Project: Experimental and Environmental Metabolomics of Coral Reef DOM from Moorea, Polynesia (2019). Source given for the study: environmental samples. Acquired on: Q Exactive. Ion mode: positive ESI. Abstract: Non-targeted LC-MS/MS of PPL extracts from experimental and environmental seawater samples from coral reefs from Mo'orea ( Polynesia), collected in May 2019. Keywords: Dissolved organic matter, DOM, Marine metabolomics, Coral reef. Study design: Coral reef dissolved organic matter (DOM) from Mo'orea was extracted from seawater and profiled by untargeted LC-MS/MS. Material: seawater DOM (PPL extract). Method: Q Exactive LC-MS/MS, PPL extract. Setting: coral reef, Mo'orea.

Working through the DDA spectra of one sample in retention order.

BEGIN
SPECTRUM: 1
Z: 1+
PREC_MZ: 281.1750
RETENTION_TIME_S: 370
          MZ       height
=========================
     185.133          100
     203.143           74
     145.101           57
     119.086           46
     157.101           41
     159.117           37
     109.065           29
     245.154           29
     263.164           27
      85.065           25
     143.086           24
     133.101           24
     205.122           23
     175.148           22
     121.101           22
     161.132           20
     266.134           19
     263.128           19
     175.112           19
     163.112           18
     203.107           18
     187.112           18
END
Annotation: Likely formula C16H24O4 ([M+H]+, ion C16H25O4+).
Peak assignments: 263.164: C16H23O3+ loss of H2O; 245.154: C16H21O2+ loss of 2 H2O; 205.122: C13H17O2+ loss of C3H8O2; 203.143: C14H19O+ loss of C2H6O3; 203.107: C13H15O2+ loss of C3H10O2; 187.112: C13H15O+ loss of C3H10O3; 185.133: C14H17+ loss of C2H8O4; 175.148: C13H19+; 175.112: C12H15O+; 163.112: C11H15O+; 161.132: C12H17+; 159.117: C12H15+; 145.101: C11H13+; 143.086: C11H11+; 133.101: C10H13+; 119.086: C9H11+; 109.065: C7H9O+; 85.065: C5H9O+

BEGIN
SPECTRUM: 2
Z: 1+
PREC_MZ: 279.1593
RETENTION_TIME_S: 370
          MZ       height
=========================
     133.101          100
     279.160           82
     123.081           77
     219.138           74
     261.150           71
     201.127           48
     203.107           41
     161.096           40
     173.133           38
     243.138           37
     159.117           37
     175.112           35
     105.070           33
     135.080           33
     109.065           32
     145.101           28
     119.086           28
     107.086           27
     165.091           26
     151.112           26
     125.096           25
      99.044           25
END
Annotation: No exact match. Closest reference: Eremofortin B, C=C(C)C1CC2(C)C(=CC1=O)C1OC1C(O)C2C ([M+H]+ 249.1485), shifted by +30.0106 (+CH2O). That gives C16H22O4 ([M+H]+). The link is tentative.
Peak assignments: 279.160: C16H23O4+ precursor; 261.150: C16H21O3+ loss of H2O; 243.138: C16H19O2+ loss of 2 H2O; 219.138: C14H19O2+ loss of C2H4O2; 203.107: C13H15O2+ loss of C3H8O2; 201.127: C14H17O+ loss of C2H6O3; 175.112: C12H15O+; 173.133: C13H17+; 165.091: C10H13O2+; 161.096: C11H13O+; 159.117: C12H15+; 151.112: C10H15O+; 145.101: C11H13+; 135.080: C9H11O+; 133.101: C10H13+; 125.096: C8H13O+; 119.086: C9H11+; 109.065: C7H9O+; 107.086: C8H11+; 105.070: C8H9+

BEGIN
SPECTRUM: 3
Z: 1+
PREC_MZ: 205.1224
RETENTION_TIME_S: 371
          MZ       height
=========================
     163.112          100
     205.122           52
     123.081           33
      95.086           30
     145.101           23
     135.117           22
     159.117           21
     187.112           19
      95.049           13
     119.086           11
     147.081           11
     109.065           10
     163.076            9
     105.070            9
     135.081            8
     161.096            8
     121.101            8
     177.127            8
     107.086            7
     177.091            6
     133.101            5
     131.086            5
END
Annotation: Ion formula C13H17O2+; adduct and structure open.
Peak assignments: 205.122: C13H17O2+ precursor; 187.112: C13H15O+ loss of H2O; 177.127: C12H17O+ loss of CO; 177.091: C11H13O2+ loss of C2H4; 163.112: C11H15O+ loss of C2H2O; 163.076: C10H11O2+ loss of C3H6; 161.096: C11H13O+ loss of C2H4O; 159.117: C12H15+ loss of CH2O2; 147.081: C10H11O+ loss of C3H6O; 145.101: C11H13+ loss of C2H4O2; 135.117: C10H15+ loss of C3H2O2; 135.081: C9H11O+ loss of C4H6O; 133.101: C10H13+ loss of C3H4O2; 131.086: C10H11+ loss of C3H6O2; 119.086: C9H11+ loss of C4H6O2; 109.065: C7H9O+ loss of C6H8O; 107.086: C8H11+ loss of C5H6O2; 105.070: C8H9+; 95.086: C7H11+; 95.049: C6H7O+

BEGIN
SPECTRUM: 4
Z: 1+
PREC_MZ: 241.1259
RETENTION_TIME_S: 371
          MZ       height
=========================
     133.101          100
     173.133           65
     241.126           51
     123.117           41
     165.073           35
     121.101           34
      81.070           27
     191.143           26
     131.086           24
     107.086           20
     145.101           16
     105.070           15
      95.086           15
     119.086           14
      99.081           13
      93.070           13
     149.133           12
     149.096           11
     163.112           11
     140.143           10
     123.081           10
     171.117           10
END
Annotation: Tentative composition C13H21O2S+.
Peak assignments: 241.126: C13H21O2S+ precursor; 191.143: C13H19O+ loss of H2OS; 173.133: C13H17+ loss of H4O2S; 171.117: C13H15+ loss of H6O2S; 165.073: C10H13S+ loss of C3H8O2; 163.112: C11H15O+ loss of C2H6OS; 149.133: C11H17+ loss of C2H4O2S; 149.096: C10H13O+ loss of C3H8OS; 145.101: C11H13+ loss of C2H8O2S; 133.101: C10H13+; 131.086: C10H11+; 123.117: C9H15+; 119.086: C9H11+; 107.086: C8H11+; 105.070: C8H9+; 99.081: C6H11O+; 95.086: C7H11+; 93.070: C7H9+; 81.070: C6H9+

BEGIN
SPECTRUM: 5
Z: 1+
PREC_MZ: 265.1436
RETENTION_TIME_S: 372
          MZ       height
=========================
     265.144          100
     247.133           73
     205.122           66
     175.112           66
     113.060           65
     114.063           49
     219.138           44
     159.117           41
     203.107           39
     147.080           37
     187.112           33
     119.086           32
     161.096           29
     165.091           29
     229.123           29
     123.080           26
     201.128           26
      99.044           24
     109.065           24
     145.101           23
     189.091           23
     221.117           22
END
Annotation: Ion formula C15H21O4+; adduct and structure open.
Peak assignments: 265.144: C15H21O4+ precursor; 247.133: C15H19O3+ loss of H2O; 229.123: C15H17O2+ loss of 2 H2O; 221.117: C13H17O3+ loss of C2H4O; 219.138: C14H19O2+ loss of CH2O2; 205.122: C13H17O2+ loss of C2H4O2; 203.107: C13H15O2+ loss of C2H6O2; 201.128: C14H17O+ loss of CH2O2 + H2O; 189.091: C12H13O2+ loss of C3H8O2; 187.112: C13H15O+ loss of C2H6O3; 175.112: C12H15O+ loss of C3H6O3; 165.091: C10H13O2+; 161.096: C11H13O+; 159.117: C12H15+; 147.080: C10H11O+; 145.101: C11H13+; 119.086: C9H11+; 113.060: C6H9O2+; 109.065: C7H9O+; 99.044: C5H7O2+

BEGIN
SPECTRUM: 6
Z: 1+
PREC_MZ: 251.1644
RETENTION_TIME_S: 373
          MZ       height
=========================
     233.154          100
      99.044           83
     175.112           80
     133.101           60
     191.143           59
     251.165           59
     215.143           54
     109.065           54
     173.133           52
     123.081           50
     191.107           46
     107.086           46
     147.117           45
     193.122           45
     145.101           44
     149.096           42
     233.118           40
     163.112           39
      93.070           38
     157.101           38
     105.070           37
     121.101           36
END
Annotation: Ion formula C15H23O3+; adduct and structure open.
Peak assignments: 251.165: C15H23O3+ precursor; 233.154: C15H21O2+ loss of H2O; 215.143: C15H19O+ loss of 2 H2O; 193.122: C12H17O2+ loss of C3H6O; 191.143: C13H19O+ loss of C2H4O2; 191.107: C12H15O2+ loss of C3H8O; 175.112: C12H15O+ loss of C3H8O2; 173.133: C13H17+ loss of C2H6O3; 163.112: C11H15O+ loss of C4H8O2; 157.101: C12H13+ loss of C3H10O3; 149.096: C10H13O+; 147.117: C11H15+; 145.101: C11H13+; 133.101: C10H13+; 109.065: C7H9O+; 107.086: C8H11+; 105.070: C8H9+; 99.044: C5H7O2+; 93.070: C7H9+

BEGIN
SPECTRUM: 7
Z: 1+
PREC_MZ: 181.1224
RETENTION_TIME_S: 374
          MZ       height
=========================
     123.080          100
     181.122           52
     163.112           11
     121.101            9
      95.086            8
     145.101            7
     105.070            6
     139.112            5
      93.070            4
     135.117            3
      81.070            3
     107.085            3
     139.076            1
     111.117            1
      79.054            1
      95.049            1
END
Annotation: Ion formula C11H17O2+; adduct and structure open.
Peak assignments: 181.122: C11H17O2+ precursor; 163.112: C11H15O+ loss of H2O; 145.101: C11H13+ loss of 2 H2O; 139.112: C9H15O+ loss of C2H2O; 105.070: C8H9+ loss of C3H8O2; 95.086: C7H11+ loss of C4H6O2

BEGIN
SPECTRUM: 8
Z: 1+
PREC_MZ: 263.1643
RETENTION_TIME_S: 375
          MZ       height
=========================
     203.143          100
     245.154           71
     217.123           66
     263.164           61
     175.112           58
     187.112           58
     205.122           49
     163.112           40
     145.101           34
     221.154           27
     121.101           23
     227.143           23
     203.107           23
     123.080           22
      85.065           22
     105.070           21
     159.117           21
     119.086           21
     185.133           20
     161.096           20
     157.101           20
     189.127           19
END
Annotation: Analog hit: Dihydroartemisinin | CC1CCC2C(C)C(O)OC3OC4(C)CCC1C32OO4 | [M+H-2H2O]+ | delta +14.0157 | +CH2. That gives C16H23O3+. The link is tentative.
Peak assignments: 263.164: C16H23O3+ precursor; 245.154: C16H21O2+ loss of H2O; 227.143: C16H19O+ loss of 2 H2O; 221.154: C14H21O2+ loss of C2H2O; 205.122: C13H17O2+ loss of C3H6O; 203.143: C14H19O+ loss of C2H4O2; 189.127: C13H17O+ loss of C3H6O2; 187.112: C13H15O+ loss of C3H8O2; 185.133: C14H17+ loss of C2H6O3; 175.112: C12H15O+ loss of C4H8O2; 163.112: C11H15O+; 161.096: C11H13O+; 159.117: C12H15+; 157.101: C12H13+; 145.101: C11H13+; 119.086: C9H11+; 105.070: C8H9+; 85.065: C5H9O+

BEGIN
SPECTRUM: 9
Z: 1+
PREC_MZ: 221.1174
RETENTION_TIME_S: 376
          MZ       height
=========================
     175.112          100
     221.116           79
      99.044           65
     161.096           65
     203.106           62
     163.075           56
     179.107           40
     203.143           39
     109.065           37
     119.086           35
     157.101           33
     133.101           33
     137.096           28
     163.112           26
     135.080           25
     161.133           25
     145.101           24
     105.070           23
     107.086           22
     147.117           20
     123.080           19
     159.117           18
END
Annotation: Ion formula C13H17O3+; adduct and structure open.
Peak assignments: 221.116: C13H17O3+ precursor; 203.106: C13H15O2+ loss of H2O; 179.107: C11H15O2+ loss of C2H2O; 175.112: C12H15O+ loss of CH2O2; 163.112: C11H15O+ loss of C2H2O2; 163.075: C10H11O2+ loss of C3H6O; 161.096: C11H13O+ loss of C2H4O2; 159.117: C12H15+ loss of CH2O3; 157.101: C12H13+ loss of CH2O2 + H2O; 147.117: C11H15+ loss of C2H2O3; 145.101: C11H13+ loss of C2H4O3; 137.096: C9H13O+ loss of C4H4O2; 135.080: C9H11O+ loss of C4H6O2; 133.101: C10H13+ loss of C3H4O3; 119.086: C9H11+; 109.065: C7H9O+; 107.086: C8H11+; 105.070: C8H9+; 99.044: C5H7O2+

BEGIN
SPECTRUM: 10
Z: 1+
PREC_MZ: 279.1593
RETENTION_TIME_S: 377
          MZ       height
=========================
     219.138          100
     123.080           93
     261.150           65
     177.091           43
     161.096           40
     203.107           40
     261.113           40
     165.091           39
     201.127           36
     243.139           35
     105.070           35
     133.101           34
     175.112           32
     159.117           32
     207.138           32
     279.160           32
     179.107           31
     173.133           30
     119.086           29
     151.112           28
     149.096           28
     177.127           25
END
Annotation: Ion formula C16H23O4+; adduct and structure open.
Peak assignments: 279.160: C16H23O4+ precursor; 261.150: C16H21O3+ loss of H2O; 243.139: C16H19O2+ loss of 2 H2O; 219.138: C14H19O2+ loss of C2H4O2; 207.138: C13H19O2+ loss of C3H4O2; 203.107: C13H15O2+ loss of C3H8O2; 201.127: C14H17O+ loss of C2H6O3; 179.107: C11H15O2+; 177.127: C12H17O+; 177.091: C11H13O2+; 175.112: C12H15O+; 173.133: C13H17+; 165.091: C10H13O2+; 161.096: C11H13O+; 159.117: C12H15+; 151.112: C10H15O+; 149.096: C10H13O+; 133.101: C10H13+; 119.086: C9H11+; 105.070: C8H9+

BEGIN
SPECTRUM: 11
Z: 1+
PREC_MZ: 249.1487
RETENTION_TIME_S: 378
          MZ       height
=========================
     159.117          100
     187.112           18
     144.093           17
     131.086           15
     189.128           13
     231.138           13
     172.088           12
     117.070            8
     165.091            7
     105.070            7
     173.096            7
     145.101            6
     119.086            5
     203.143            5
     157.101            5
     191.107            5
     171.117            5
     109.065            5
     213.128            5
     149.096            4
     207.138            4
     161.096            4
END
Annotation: Likely formula C15H20O3 ([M+H]+, ion C15H21O3+).
Peak assignments: 231.138: C15H19O2+ loss of H2O; 213.128: C15H17O+ loss of 2 H2O; 207.138: C13H19O2+ loss of C2H2O; 203.143: C14H19O+ loss of CH2O2; 191.107: C12H15O2+ loss of C3H6O; 189.128: C13H17O+ loss of C2H4O2; 187.112: C13H15O+ loss of C2H6O2; 173.096: C12H13O+ loss of C3H8O2; 172.088: C12H12O+•; 171.117: C13H15+ loss of C2H6O3; 165.091: C10H13O2+ loss of C5H8O; 159.117: C12H15+ loss of C3H6O3; 157.101: C12H13+ loss of C3H8O3; 149.096: C10H13O+; 145.101: C11H13+; 144.093: C11H12+•; 131.086: C10H11+; 119.086: C9H11+; 117.070: C9H9+; 109.065: C7H9O+; 105.070: C8H9+

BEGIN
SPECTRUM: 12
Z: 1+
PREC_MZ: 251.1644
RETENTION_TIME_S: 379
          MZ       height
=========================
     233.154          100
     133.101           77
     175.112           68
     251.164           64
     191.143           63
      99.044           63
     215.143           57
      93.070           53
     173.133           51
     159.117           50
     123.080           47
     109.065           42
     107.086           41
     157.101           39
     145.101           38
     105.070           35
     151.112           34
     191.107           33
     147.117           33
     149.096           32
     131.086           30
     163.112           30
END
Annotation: Ion formula C15H23O3+; adduct and structure open.
Peak assignments: 251.164: C15H23O3+ precursor; 233.154: C15H21O2+ loss of H2O; 215.143: C15H19O+ loss of 2 H2O; 191.143: C13H19O+ loss of C2H4O2; 191.107: C12H15O2+ loss of C3H8O; 175.112: C12H15O+ loss of C3H8O2; 173.133: C13H17+ loss of C2H6O3; 163.112: C11H15O+ loss of C4H8O2; 159.117: C12H15+ loss of C3H8O3; 157.101: C12H13+ loss of C3H10O3; 151.112: C10H15O+; 149.096: C10H13O+; 147.117: C11H15+; 145.101: C11H13+; 133.101: C10H13+; 131.086: C10H11+; 109.065: C7H9O+; 107.086: C8H11+; 105.070: C8H9+; 99.044: C5H7O2+; 93.070: C7H9+

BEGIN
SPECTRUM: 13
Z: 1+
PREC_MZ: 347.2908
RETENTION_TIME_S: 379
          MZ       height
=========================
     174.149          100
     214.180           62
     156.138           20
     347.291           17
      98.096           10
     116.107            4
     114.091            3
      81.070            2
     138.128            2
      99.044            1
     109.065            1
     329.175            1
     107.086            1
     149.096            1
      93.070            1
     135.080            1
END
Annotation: Ion formula C18H39N2O4+; adduct and structure open.
Peak assignments: 347.291: C18H39N2O4+ precursor; 214.180: C12H24NO2+; 174.149: C9H20NO2+; 156.138: C9H18NO+; 116.107: C6H14NO+; 98.096: C6H12N+

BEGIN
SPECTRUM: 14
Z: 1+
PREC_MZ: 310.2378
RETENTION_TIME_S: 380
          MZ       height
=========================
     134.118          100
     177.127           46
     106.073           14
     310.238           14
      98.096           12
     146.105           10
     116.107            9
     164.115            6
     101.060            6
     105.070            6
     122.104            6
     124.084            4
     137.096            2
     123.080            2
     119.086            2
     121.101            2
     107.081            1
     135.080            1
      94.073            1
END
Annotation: Likely formula C18H31NO3 ([M+H]+, ion C18H32NO3+). Likely class: Benzene and substituted derivatives.
Peak assignments: 310.238: C18H32NO3+ precursor; 177.127: C12H17O+; 134.118: C6H16NO2+; 116.107: C6H14NO+; 105.070: C8H9+; 101.060: C5H9O2+; 98.096: C6H12N+

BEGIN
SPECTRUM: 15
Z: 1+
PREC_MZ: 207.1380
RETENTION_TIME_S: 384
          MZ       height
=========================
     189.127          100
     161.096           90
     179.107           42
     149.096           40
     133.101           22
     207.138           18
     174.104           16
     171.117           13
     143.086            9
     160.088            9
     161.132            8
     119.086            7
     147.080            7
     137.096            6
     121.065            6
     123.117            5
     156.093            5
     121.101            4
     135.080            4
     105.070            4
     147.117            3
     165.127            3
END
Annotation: Ion formula C13H19O2+; adduct and structure open.
Peak assignments: 207.138: C13H19O2+ precursor; 189.127: C13H17O+ loss of H2O; 179.107: C11H15O2+ loss of C2H4; 174.104: C12H14O+•; 171.117: C13H15+ loss of 2 H2O; 161.132: C12H17+ loss of CH2O2; 161.096: C11H13O+ loss of C2H6O; 149.096: C10H13O+ loss of C3H6O; 147.080: C10H11O+ loss of C3H8O; 143.086: C11H11+ loss of C2H8O2; 137.096: C9H13O+ loss of C4H6O; 135.080: C9H11O+ loss of C4H8O; 133.101: C10H13+ loss of C3H6O2; 123.117: C9H15+ loss of C4H4O2; 121.065: C8H9O+ loss of C5H10O; 119.086: C9H11+ loss of C4H8O2; 105.070: C8H9+

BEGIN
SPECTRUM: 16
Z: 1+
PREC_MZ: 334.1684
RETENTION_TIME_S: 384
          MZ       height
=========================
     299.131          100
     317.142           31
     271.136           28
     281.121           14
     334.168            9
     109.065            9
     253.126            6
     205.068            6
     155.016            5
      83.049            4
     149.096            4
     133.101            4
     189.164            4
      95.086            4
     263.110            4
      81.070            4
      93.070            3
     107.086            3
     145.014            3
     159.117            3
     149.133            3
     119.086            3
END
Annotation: Likely formula C15H24O5S ([M+NH4]+, ion C15H28NO5S+).
Peak assignments: 334.168: C15H28NO5S+ precursor; 317.142: C15H25O5S+ loss of NH3; 299.131: C15H23O4S+ loss of H2O + NH3; 281.121: C15H21O3S+ loss of 2 H2O + NH3; 271.136: C14H23O3S+ loss of CH5NO2; 253.126: C14H21O2S+ loss of CH7NO3; 205.068: C12H13OS+; 155.016: C7H7O2S+; 149.096: C10H13O+; 109.065: C7H9O+; 83.049: C5H7O+

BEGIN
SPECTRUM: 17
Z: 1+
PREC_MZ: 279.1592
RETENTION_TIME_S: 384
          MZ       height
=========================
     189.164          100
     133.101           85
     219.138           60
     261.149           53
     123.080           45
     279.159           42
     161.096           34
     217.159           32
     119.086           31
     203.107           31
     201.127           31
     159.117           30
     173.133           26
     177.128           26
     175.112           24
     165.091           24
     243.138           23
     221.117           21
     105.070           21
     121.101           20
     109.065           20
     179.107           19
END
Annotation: Likely formula C16H22O4 ([M+H]+, ion C16H23O4+).
Peak assignments: 279.159: C16H23O4+ precursor; 261.149: C16H21O3+ loss of H2O; 243.138: C16H19O2+ loss of 2 H2O; 221.117: C13H17O3+ loss of C3H6O; 219.138: C14H19O2+ loss of C2H4O2; 217.159: C15H21O+ loss of CH2O3; 203.107: C13H15O2+ loss of C3H8O2; 201.127: C14H17O+ loss of C2H6O3; 189.164: C14H21+ loss of C2H2O4; 179.107: C11H15O2+; 177.128: C12H17O+; 175.112: C12H15O+; 173.133: C13H17+; 165.091: C10H13O2+; 161.096: C11H13O+; 159.117: C12H15+; 133.101: C10H13+; 119.086: C9H11+; 109.065: C7H9O+; 105.070: C8H9+
Ranked candidates for C16H22O4 [M+H]+: CC1CCC2C(C)C(=O)OC34OC5(C)CCC1C23C4O5, p=4%; CC1=C(C=O)OC2OC3(C)CCC4C(C)CCC1C24O3, p=4%; CC(C=O)=CC(C)C1OC2(C)OC(C=CC23CO3)C1C, p=4%; something else, p=88%

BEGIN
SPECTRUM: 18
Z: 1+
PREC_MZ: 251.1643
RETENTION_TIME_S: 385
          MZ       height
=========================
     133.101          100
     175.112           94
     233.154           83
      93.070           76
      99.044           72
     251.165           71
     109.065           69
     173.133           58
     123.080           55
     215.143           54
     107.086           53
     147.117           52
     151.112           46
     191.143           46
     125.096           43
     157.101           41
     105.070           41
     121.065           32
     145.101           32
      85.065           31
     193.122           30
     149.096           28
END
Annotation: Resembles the [M+H-2H2O]+ spectrum of Dihydroartemisinin (CC1CCC2C(C)C(O)OC3OC4(C)CCC1C32OO4, m/z 249.1485); the precursor differs by +H2. Ion formula C15H23O3+. The scaffold is a hypothesis.
Peak assignments: 251.165: C15H23O3+ precursor; 233.154: C15H21O2+ loss of H2O; 215.143: C15H19O+ loss of 2 H2O; 193.122: C12H17O2+ loss of C3H6O; 191.143: C13H19O+ loss of C2H4O2; 175.112: C12H15O+ loss of C3H8O2; 173.133: C13H17+ loss of C2H6O3; 157.101: C12H13+ loss of C3H10O3; 151.112: C10H15O+; 149.096: C10H13O+; 147.117: C11H15+; 145.101: C11H13+; 133.101: C10H13+; 125.096: C8H13O+; 121.065: C8H9O+; 109.065: C7H9O+; 107.086: C8H11+; 105.070: C8H9+; 93.070: C7H9+; 85.065: C5H9O+

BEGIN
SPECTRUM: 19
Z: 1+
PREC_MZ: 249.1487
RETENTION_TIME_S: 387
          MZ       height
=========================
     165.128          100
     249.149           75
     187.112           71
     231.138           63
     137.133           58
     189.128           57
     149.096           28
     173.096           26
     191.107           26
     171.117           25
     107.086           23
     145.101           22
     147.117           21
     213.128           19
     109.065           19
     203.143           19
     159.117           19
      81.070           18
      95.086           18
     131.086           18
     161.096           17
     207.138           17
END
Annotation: Likely formula C15H20O3 ([M+H]+, ion C15H21O3+).
Peak assignments: 249.149: C15H21O3+ precursor; 231.138: C15H19O2+ loss of H2O; 213.128: C15H17O+ loss of 2 H2O; 207.138: C13H19O2+ loss of C2H2O; 203.143: C14H19O+ loss of CH2O2; 191.107: C12H15O2+ loss of C3H6O; 189.128: C13H17O+ loss of C2H4O2; 187.112: C13H15O+ loss of C2H6O2; 173.096: C12H13O+ loss of C3H8O2; 171.117: C13H15+ loss of C2H6O3; 165.128: C11H17O+ loss of C4H4O2; 161.096: C11H13O+ loss of C4H8O2; 159.117: C12H15+ loss of C3H6O3; 149.096: C10H13O+; 147.117: C11H15+; 145.101: C11H13+; 137.133: C10H17+; 131.086: C10H11+; 109.065: C7H9O+; 107.086: C8H11+; 95.086: C7H11+; 81.070: C6H9+

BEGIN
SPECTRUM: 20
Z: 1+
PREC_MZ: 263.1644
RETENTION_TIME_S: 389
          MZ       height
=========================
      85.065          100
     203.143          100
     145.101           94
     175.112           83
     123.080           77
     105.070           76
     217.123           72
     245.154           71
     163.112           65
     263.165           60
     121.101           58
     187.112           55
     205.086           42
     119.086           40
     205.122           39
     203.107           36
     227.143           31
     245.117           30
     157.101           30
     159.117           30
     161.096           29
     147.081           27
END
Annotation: Ion formula C16H23O3+; adduct and structure open.
Peak assignments: 263.165: C16H23O3+ precursor; 245.154: C16H21O2+ loss of H2O; 227.143: C16H19O+ loss of 2 H2O; 217.123: C14H17O2+ loss of C2H6O; 205.122: C13H17O2+ loss of C3H6O; 205.086: C12H13O3+ loss of C4H10; 203.143: C14H19O+ loss of C2H4O2; 203.107: C13H15O2+ loss of C3H8O; 187.112: C13H15O+ loss of C3H8O2; 175.112: C12H15O+ loss of C4H8O2; 163.112: C11H15O+; 161.096: C11H13O+; 159.117: C12H15+; 157.101: C12H13+; 147.081: C10H11O+; 145.101: C11H13+; 119.086: C9H11+; 105.070: C8H9+; 85.065: C5H9O+

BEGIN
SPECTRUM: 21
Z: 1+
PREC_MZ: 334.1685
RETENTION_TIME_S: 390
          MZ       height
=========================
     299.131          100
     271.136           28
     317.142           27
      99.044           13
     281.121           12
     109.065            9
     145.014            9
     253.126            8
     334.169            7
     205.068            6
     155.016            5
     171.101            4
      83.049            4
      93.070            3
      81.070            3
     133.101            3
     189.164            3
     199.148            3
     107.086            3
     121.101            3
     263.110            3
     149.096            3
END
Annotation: Likely formula C15H24O5S ([M+NH4]+, ion C15H28NO5S+).
Peak assignments: 334.169: C15H28NO5S+ precursor; 317.142: C15H25O5S+ loss of NH3; 299.131: C15H23O4S+ loss of H2O + NH3; 281.121: C15H21O3S+ loss of 2 H2O + NH3; 271.136: C14H23O3S+ loss of CH5NO2; 253.126: C14H21O2S+ loss of CH7NO3; 205.068: C12H13OS+; 171.101: C9H15O3+; 155.016: C7H7O2S+; 145.014: C5H5O5+; 109.065: C7H9O+; 99.044: C5H7O2+

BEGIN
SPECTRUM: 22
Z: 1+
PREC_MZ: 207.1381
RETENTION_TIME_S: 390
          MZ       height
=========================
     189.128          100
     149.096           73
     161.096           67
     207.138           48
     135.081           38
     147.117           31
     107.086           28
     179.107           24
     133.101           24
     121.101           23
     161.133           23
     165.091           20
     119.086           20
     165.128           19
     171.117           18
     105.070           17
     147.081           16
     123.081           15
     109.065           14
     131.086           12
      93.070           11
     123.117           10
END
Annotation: Ion formula C13H19O2+; adduct and structure open.
Peak assignments: 207.138: C13H19O2+ precursor; 189.128: C13H17O+ loss of H2O; 179.107: C11H15O2+ loss of C2H4; 171.117: C13H15+ loss of 2 H2O; 165.128: C11H17O+ loss of C2H2O; 165.091: C10H13O2+ loss of C3H6; 161.133: C12H17+ loss of CH2O2; 161.096: C11H13O+ loss of C2H6O; 149.096: C10H13O+ loss of C3H6O; 147.117: C11H15+ loss of C2H4O2; 147.081: C10H11O+ loss of C3H8O; 135.081: C9H11O+ loss of C4H8O; 133.101: C10H13+ loss of C3H6O2; 131.086: C10H11+ loss of C3H8O2; 123.117: C9H15+ loss of C4H4O2; 119.086: C9H11+ loss of C4H8O2; 109.065: C7H9O+ loss of C6H10O; 107.086: C8H11+; 105.070: C8H9+; 93.070: C7H9+

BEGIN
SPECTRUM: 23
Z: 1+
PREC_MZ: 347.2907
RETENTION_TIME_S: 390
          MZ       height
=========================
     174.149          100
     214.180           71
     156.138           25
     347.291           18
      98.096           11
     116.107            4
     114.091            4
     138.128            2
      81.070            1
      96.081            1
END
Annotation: Ion formula C18H39N2O4+; adduct and structure open.
Peak assignments: 347.291: C18H39N2O4+ precursor; 214.180: C12H24NO2+; 174.149: C9H20NO2+; 156.138: C9H18NO+; 98.096: C6H12N+

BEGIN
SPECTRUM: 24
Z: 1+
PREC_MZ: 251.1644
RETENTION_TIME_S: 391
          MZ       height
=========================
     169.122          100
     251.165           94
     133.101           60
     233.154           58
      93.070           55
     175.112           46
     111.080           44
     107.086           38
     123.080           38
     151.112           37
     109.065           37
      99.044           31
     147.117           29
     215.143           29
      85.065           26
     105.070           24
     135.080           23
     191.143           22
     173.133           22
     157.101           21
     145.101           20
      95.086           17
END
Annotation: Ion formula C15H23O3+; adduct and structure open.
Peak assignments: 251.165: C15H23O3+ precursor; 233.154: C15H21O2+ loss of H2O; 215.143: C15H19O+ loss of 2 H2O; 191.143: C13H19O+ loss of C2H4O2; 175.112: C12H15O+ loss of C3H8O2; 173.133: C13H17+ loss of C2H6O3; 169.122: C10H17O2+ loss of C5H6O; 157.101: C12H13+ loss of C3H10O3; 151.112: C10H15O+; 147.117: C11H15+; 145.101: C11H13+; 135.080: C9H11O+; 133.101: C10H13+; 111.080: C7H11O+; 109.065: C7H9O+; 107.086: C8H11+; 105.070: C8H9+; 99.044: C5H7O2+; 95.086: C7H11+; 93.070: C7H9+; 85.065: C5H9O+

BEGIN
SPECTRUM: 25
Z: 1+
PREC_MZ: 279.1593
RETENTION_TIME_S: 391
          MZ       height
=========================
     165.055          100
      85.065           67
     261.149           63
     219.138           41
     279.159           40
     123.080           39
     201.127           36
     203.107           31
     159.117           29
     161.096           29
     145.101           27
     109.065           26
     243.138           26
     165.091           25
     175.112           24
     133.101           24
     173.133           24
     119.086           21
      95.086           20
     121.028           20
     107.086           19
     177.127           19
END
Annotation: Ion formula C16H23O4+; adduct and structure open.
Peak assignments: 279.159: C16H23O4+ precursor; 261.149: C16H21O3+ loss of H2O; 243.138: C16H19O2+ loss of 2 H2O; 219.138: C14H19O2+ loss of C2H4O2; 203.107: C13H15O2+ loss of C3H8O2; 201.127: C14H17O+ loss of C2H6O3; 177.127: C12H17O+; 175.112: C12H15O+; 173.133: C13H17+; 165.091: C10H13O2+; 165.055: C9H9O3+; 161.096: C11H13O+; 159.117: C12H15+; 145.101: C11H13+; 133.101: C10H13+; 121.028: C7H5O2+; 119.086: C9H11+; 109.065: C7H9O+; 107.086: C8H11+; 95.086: C7H11+; 85.065: C5H9O+
